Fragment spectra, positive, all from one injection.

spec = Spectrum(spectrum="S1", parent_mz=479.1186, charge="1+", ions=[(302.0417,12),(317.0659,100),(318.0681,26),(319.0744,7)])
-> The ion is C22H23O12+. Likely class: Flavonoids. (p = 1.00). Retention 4.0 min.
Peak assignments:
317.0659: C16H13O7+
302.0417: C15H10O7+•

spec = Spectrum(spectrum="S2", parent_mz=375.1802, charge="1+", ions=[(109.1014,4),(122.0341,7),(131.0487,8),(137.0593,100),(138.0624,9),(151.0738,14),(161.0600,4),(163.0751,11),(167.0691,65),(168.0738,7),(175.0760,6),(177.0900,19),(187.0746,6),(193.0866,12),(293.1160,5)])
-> The ion is C21H27O6+. (p = 1.00). Retention 4.0 min.
Peak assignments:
293.1160: C19H17O3+
187.0746: C12H11O2+
177.0900: C11H13O2+
167.0691: C9H11O3+
163.0751: C10H11O2+
161.0600: C10H9O2+
151.0738: C9H11O2+
137.0593: C8H9O2+
131.0487: C9H7O+
109.1014: C8H13+
Structure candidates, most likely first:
COc1cc(CC(CO)C(CO)Cc2cc(OC)c(O)c(OC)c2)ccc1O as [M+H-H2O]+: 18%
COc1cc(CC2COCC2Cc2cc(OC)c(O)c(OC)c2)ccc1O as [M+H]+ (in silico): 4%
something else: 78%

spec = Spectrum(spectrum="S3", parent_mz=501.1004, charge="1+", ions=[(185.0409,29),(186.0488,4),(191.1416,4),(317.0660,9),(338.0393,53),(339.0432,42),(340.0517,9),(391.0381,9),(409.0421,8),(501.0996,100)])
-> [M+Na]+ of C22H22O12: Isorhamnetin-3-O-glucoside, COc1cc(-c2oc3cc(O)cc(O)c3c(=O)c2OC2OC(CO)C(O)C(O)C2O)ccc1O, or an isomer much like it. Likely class: Flavonoids. (p = 0.90). Retention 4.0 min.
Peak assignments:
501.0996: C22H22NaO12+ (precursor)
340.0517: C16H13NaO7+•
338.0393: C16H11NaO7+•
317.0660: C16H13O7+
185.0409: C6H10NaO5+
Structure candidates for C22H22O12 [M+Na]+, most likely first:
Rhamnetin 3-galactoside, COc1cc(O)c2c(=O)c(OC3OC(CO)C(O)C(O)C3O)c(-c3ccc(O)c(O)c3)oc2c1: 22%
Isorhamnetin-3-O-glucoside, COc1cc(-c2oc3cc(O)cc(O)c3c(=O)c2OC2OC(CO)C(O)C(O)C2O)ccc1O: 20%
something else: 58%

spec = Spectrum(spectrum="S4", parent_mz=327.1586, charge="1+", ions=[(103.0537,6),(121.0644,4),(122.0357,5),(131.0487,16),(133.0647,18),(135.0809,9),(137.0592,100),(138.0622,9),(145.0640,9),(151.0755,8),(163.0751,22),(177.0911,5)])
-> The ion is C20H23O4+. (p = 1.00). Retention 4.1 min.
Peak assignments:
177.0911: C11H13O2+
163.0751: C10H11O2+
151.0755: C9H11O2+
145.0640: C10H9O+
137.0592: C8H9O2+
135.0809: C9H11O+
133.0647: C9H9O+
131.0487: C9H7O+
121.0644: C8H9O+
103.0537: C8H7+
Structure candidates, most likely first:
Secoisolariciresinol, COc1cc(CC(CO)C(CO)Cc2ccc(O)c(OC)c2)ccc1O as [M+H-2H2O]+: 30%
COc1ccc2c(c1)CC(C1COc3ccc(OC)cc3C1)CO2 as [M+H]+: 3%
something else: 67%

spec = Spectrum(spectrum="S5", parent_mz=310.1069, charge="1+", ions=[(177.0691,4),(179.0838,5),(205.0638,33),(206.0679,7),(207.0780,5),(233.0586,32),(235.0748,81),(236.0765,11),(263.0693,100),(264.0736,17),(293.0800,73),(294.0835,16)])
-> The ion is C18H16NO4+. (p = 0.99). Retention 4.3 min.
Peak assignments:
293.0800: C18H13O4+
263.0693: C17H11O3+
235.0748: C16H11O2+
233.0586: C16H9O2+
205.0638: C15H9O+
179.0838: C14H11+
177.0691: C14H9+

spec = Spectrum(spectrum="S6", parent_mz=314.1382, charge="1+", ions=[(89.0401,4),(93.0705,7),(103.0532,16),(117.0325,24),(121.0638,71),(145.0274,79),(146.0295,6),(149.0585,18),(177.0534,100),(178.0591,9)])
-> [M+H]+ of feruloyltyramine (C18H19NO4); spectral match. COc1cc(C=CC(=O)NCCc2ccc(O)cc2)ccc1O Stereochemistry is not determined. Belongs to Phenols. Retention 4.4 min.
Peak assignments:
177.0534: C10H9O3+ feruloyl acylium
149.0585: C9H9O2+ (*C=Cc1ccc(O)c(OC)c1)
145.0274: C9H5O2+
121.0638: C8H9O+ (*CCc1ccc(O)cc1)
117.0325: C8H5O+
103.0532: C8H7+
93.0705: C7H9+

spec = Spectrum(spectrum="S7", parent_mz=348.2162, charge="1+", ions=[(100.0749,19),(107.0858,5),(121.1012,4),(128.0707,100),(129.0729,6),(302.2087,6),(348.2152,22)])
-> Ion C20H30NO4+, likely [M+H]+ of C20H29NO4; structure open. Likely class: Prenol lipids. (p = 0.87). Retention 4.6 min.
Peak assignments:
348.2152: C20H30NO4+ (precursor)
302.2087: C19H28NO2+
128.0707: C6H10NO2+
121.1012: C9H13+
107.0858: C8H11+
100.0749: C5H10NO+
Structure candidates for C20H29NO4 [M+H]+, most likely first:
C=C1CCCC2(C)CC3OC(=O)C(CN4CCCC4C(=O)O)C3CC12: 29%
CC1=CC2OC(=O)C(CN3CCCC3C(=O)O)C2CCC(C)=CCC1: 22%
something else: 49%

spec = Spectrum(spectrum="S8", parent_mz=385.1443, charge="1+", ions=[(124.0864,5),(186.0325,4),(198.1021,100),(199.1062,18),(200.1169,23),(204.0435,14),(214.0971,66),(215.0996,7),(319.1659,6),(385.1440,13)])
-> Ion C18H21N6O2S+, likely [M+H]+ of C18H20N6O2S; structure open. (p = 0.97). Retention 4.9 min.
Peak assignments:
385.1440: C18H21N6O2S+ (precursor)
319.1659: C18H19N6+
214.0971: C12H12N3O+
200.1169: C12H14N3+
124.0864: C6H10N3+
Structure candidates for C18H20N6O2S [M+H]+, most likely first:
Cc1cc(C)nc(Nc2ccc(S(=O)(=O)Nc3nc(C)cc(C)n3)cc2)n1 (in silico): 23%
something else: 77%

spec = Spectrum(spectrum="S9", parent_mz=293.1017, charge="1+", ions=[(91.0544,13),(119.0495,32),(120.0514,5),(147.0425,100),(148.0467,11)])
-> The ion is C15H17O6+. (p = 0.99). Retention 5.3 min.
Peak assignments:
147.0425: C9H7O2+
119.0495: C8H7O+
91.0544: C7H7+

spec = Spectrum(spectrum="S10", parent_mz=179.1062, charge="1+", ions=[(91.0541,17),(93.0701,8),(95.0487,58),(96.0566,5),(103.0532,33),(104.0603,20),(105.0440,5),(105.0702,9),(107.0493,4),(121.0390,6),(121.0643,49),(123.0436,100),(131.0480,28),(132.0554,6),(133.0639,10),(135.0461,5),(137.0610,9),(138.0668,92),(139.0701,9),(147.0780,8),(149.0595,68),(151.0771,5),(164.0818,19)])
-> Ion C11H15O2+, likely [M+H]+ of C11H14O2; structure open. (p = 0.97). Retention 5.8 min.
Peak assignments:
164.0818: C10H12O2+•
149.0595: C9H9O2+
138.0668: C8H10O2+•
133.0639: C9H9O+
131.0480: C9H7O+
123.0436: C7H7O2+
121.0643: C8H9O+
107.0493: C7H7O+
105.0702: C8H9+
103.0532: C8H7+
95.0487: C6H7O+
93.0701: C7H9+
91.0541: C7H7+
Structure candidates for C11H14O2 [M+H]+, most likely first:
Methyl eugenol, C=CCc1ccc(OC)c(OC)c1: 51%
something else: 49%

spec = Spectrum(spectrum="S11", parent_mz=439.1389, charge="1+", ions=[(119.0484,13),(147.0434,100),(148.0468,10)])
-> The ion is C24H23O8+. Likely class: Cinnamic acids and derivatives. (p = 0.98). Retention 6.1 min.
Peak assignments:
147.0434: C9H7O2+
119.0484: C8H7O+

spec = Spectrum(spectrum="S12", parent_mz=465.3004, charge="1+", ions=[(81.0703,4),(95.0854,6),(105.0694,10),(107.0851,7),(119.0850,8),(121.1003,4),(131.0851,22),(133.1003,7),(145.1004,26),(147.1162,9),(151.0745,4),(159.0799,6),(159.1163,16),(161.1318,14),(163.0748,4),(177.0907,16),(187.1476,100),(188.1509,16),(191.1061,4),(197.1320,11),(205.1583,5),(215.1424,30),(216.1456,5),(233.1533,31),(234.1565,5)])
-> The ion is C30H41O4+. (p = 0.99). Retention 6.5 min.
Peak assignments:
233.1533: C15H21O2+
215.1424: C15H19O+
205.1583: C14H21O+
197.1320: C15H17+
191.1061: C12H15O2+
187.1476: C14H19+
177.0907: C11H13O2+
163.0748: C10H11O2+
161.1318: C12H17+
159.1163: C12H15+
159.0799: C11H11O+
151.0745: C9H11O2+
147.1162: C11H15+
145.1004: C11H13+
133.1003: C10H13+
131.0851: C10H11+
121.1003: C9H13+
119.0850: C9H11+
107.0851: C8H11+
105.0694: C8H9+
95.0854: C7H11+
81.0703: C6H9+

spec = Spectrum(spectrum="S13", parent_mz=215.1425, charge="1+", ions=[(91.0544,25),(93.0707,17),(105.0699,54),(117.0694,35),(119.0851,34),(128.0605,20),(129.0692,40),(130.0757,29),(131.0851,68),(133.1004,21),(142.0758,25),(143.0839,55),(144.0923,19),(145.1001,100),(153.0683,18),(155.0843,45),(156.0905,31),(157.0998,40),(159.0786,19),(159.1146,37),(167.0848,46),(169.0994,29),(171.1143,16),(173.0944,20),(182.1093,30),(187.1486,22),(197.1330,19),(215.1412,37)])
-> The ion is C15H19O+. (p = 1.00) Possibly an in-source product of S12. Retention 6.5 min.
Peak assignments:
215.1412: C15H19O+ (precursor)
197.1330: C15H17+
187.1486: C14H19+
182.1093: C14H14+•
173.0944: C12H13O+
169.0994: C13H13+
167.0848: C13H11+
157.0998: C12H13+
155.0843: C12H11+
153.0683: C12H9+
145.1001: C11H13+
144.0923: C11H12+•
143.0839: C11H11+
133.1004: C10H13+
131.0851: C10H11+
129.0692: C10H9+
128.0605: C10H8+•
119.0851: C9H11+
117.0694: C9H9+
105.0699: C8H9+
91.0544: C7H7+

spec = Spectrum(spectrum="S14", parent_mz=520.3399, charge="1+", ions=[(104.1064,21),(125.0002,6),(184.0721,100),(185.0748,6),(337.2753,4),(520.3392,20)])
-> Lipid: LPC 18:2 (C26H50NO7P, [M+H]+). The chain is known only by its carbons and double bonds. Retention 6.8 min.
Peak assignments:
520.3392: C26H51NO7P+ (precursor)
184.0721: C5H15NO4P+
125.0002: C2H6O4P+
104.1064: C5H14NO+

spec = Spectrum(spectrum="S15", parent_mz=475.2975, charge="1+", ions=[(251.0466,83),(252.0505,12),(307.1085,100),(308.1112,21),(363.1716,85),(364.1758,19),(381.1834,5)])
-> Ion C28H44O4P+, likely [M+H]+ of C28H43O4P; structure open. (p = 0.90). Retention 8.2 min.
Peak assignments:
363.1716: C20H28O4P+
307.1085: C16H20O4P+
Structure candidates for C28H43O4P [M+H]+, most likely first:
bis(2,4-ditert-butylphenyl) hydrogen phosphate, CC(C)(C)c1ccc(OP(=O)(O)Oc2ccc(C(C)(C)C)cc2C(C)(C)C)c(C(C)(C)C)c1: 30%
bis(2,6-ditert-butylphenyl) hydrogen phosphate, CC(C)(C)c1cccc(C(C)(C)C)c1OP(=O)(O)Oc1c(C(C)(C)C)cccc1C(C)(C)C: 7%
CC(C)(C)CC(C)(C)c1ccc(OP(=O)(O)Oc2ccc(C(C)(C)CC(C)(C)C)cc2)cc1: 4%
bis(3,5-ditert-butylphenyl) hydrogen phosphate, CC(C)(C)c1cc(OP(=O)(O)Oc2cc(C(C)(C)C)cc(C(C)(C)C)c2)cc(C(C)(C)C)c1: 3%
something else: 56%

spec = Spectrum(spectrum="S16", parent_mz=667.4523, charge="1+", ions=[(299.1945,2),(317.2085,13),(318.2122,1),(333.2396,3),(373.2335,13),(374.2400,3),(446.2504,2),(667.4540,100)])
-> Ion C39H64NaO7+, likely [M+Na]+ of C39H64O7; structure open. (p = 0.94). Retention 8.9 min.
Peak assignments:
667.4540: C39H64NaO7+ (precursor)
374.2400: C21H35NaO4+•
Structure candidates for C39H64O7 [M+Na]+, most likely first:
DG(9D3/9D3/0:0), CCCc1oc(CCCCCCCCC(=O)OCC(CO)OC(=O)CCCCCCCCc2oc(CCC)c(C)c2C)c(C)c1C: 42%
something else: 58%

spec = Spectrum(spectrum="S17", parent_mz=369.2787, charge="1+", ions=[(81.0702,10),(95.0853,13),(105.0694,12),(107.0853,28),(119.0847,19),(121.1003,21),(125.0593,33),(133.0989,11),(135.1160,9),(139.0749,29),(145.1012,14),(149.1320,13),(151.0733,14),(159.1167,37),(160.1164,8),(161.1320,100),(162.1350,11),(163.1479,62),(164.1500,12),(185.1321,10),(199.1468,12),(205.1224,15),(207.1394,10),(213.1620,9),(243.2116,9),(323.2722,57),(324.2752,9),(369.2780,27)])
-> The ion is C25H37O2+. Likely class: Prenol lipids. (p = 0.98). Retention 8.9 min.
Peak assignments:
369.2780: C25H37O2+ (precursor)
323.2722: C24H35+
213.1620: C16H21+
205.1224: C13H17O2+
199.1468: C15H19+
185.1321: C14H17+
163.1479: C12H19+
161.1320: C12H17+
159.1167: C12H15+
149.1320: C11H17+
145.1012: C11H13+
139.0749: C8H11O2+
135.1160: C10H15+
125.0593: C7H9O2+
121.1003: C9H13+
119.0847: C9H11+
107.0853: C8H11+
105.0694: C8H9+
95.0853: C7H11+
81.0702: C6H9+

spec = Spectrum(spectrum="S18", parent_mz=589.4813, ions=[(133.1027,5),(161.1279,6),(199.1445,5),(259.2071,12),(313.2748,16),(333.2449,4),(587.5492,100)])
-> Unassigned. Retention 9.2 min.

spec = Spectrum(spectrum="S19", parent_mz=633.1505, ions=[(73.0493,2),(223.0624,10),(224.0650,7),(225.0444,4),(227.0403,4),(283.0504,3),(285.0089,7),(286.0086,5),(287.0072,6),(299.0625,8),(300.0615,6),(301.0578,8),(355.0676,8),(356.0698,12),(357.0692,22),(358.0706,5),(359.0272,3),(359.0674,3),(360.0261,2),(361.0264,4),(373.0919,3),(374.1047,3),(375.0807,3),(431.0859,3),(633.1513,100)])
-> Not annotated. Retention 9.5 min.

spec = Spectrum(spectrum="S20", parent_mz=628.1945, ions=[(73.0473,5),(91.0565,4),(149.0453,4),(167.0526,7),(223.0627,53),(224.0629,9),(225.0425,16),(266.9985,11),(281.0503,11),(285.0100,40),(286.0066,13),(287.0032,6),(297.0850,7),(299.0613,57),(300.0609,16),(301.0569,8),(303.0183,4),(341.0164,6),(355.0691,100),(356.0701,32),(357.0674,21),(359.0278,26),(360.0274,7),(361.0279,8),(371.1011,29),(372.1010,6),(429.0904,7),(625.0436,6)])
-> Unknown. Retention 9.5 min.

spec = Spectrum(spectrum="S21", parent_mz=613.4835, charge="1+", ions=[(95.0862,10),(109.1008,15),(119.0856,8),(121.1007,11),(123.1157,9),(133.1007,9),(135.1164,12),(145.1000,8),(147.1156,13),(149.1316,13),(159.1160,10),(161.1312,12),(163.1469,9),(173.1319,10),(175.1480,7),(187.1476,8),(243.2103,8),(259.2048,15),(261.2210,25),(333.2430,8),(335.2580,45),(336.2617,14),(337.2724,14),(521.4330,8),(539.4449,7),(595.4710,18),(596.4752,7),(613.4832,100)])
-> The ion is C39H65O5+. Likely class: Glycerolipids. (p = 1.00). Retention 9.6 min.
Peak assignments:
613.4832: C39H65O5+ (precursor)
595.4710: C39H63O4+
539.4449: C36H59O3+
521.4330: C36H57O2+
337.2724: C21H37O3+
335.2580: C21H35O3+
333.2430: C21H33O3+
261.2210: C18H29O+
259.2048: C18H27O+
243.2103: C18H27+
187.1476: C14H19+
175.1480: C13H19+
173.1319: C13H17+
163.1469: C12H19+
161.1312: C12H17+
159.1160: C12H15+
149.1316: C11H17+
147.1156: C11H15+
145.1000: C11H13+
135.1164: C10H15+
133.1007: C10H13+
123.1157: C9H15+
121.1007: C9H13+
119.0856: C9H11+
109.1008: C8H13+
95.0862: C7H11+

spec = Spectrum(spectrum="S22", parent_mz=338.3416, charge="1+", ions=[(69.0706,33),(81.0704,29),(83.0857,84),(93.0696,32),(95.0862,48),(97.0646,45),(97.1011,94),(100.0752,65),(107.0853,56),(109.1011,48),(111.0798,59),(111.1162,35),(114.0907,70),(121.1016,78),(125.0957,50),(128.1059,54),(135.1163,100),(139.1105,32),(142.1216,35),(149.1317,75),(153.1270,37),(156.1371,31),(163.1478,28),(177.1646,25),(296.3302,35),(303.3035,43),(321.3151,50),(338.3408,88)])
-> The ion is C22H44NO+. Likely class: Fatty Acyls. (p = 1.00). Retention 9.7 min.
Peak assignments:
338.3408: C22H44NO+ (precursor)
321.3151: C22H41O+
303.3035: C22H39+
296.3302: C20H42N+
163.1478: C12H19+
156.1371: C9H18NO+
153.1270: C10H17O+
149.1317: C11H17+
142.1216: C8H16NO+
139.1105: C9H15O+
135.1163: C10H15+
128.1059: C7H14NO+
125.0957: C8H13O+
121.1016: C9H13+
114.0907: C6H12NO+
111.1162: C8H15+
111.0798: C7H11O+
109.1011: C8H13+
107.0853: C8H11+
100.0752: C5H10NO+
97.1011: C7H13+
97.0646: C6H9O+
95.0862: C7H11+
93.0696: C7H9+
83.0857: C6H11+
81.0704: C6H9+
69.0706: C5H9+

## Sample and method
Source given for the study: food metagenome
Instrument: maXis
Method: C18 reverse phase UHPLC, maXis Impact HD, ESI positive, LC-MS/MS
Food source: plant
Extract: ethanol-water (19:1)
Material: fresh laurel
Study: GFOP - Food - Italy - Italy plate1
Keywords: food, Italy
